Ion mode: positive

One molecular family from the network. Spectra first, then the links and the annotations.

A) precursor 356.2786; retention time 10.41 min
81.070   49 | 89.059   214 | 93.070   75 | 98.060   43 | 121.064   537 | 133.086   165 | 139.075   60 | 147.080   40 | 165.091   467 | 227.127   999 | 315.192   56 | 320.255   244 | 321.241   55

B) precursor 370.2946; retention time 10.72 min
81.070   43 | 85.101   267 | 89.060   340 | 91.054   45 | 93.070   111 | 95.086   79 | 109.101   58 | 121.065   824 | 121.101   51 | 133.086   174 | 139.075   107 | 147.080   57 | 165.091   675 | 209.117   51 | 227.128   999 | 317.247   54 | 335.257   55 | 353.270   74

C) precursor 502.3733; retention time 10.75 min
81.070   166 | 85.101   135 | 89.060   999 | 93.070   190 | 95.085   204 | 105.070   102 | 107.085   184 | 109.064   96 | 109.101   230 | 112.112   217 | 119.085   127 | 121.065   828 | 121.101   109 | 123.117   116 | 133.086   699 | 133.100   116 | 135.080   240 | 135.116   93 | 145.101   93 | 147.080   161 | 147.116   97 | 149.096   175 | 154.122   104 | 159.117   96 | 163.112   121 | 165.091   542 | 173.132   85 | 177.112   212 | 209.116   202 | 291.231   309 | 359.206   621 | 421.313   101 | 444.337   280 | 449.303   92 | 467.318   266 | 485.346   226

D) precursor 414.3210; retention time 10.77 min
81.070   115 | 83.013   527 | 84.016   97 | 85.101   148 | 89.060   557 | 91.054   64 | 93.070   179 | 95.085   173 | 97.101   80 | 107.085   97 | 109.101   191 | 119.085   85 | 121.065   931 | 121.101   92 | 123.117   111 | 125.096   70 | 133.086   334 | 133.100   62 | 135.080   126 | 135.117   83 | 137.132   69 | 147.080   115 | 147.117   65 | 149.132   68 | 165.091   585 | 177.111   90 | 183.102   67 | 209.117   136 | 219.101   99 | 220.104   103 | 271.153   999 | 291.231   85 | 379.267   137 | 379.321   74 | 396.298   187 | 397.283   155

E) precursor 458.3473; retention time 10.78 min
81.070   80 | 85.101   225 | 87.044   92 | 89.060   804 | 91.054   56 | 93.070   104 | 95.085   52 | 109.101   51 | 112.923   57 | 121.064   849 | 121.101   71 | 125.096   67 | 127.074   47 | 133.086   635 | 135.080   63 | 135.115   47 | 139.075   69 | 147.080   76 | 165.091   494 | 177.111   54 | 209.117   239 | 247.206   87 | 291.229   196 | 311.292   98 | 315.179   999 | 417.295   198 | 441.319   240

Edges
B = A +CH2 (14.016)
E = B +C4H8O2 (88.053)
D = B +C2H4O (44.026)
C = D +C4H8O2 (88.052)

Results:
B: Fragments: 227.128 C12H19O4+, 121.065 C8H9O+. Level 3: C21H36O4 | [M+NH4]+ | MG 18:3 or isomer.
A: Likely formula C20H34O4 ([M+NH4]+, ion C20H38NO4+). Likely class: Benzene and substituted derivatives.
E: analog of B with +C4H8O2: C25H44O6 as [M+NH4]+ (level 3).
D: analog of B with +C2H4O: C23H40O5 as [M+NH4]+ (level 3).
C: Ion formula C27H52NO7+; adduct and structure open.
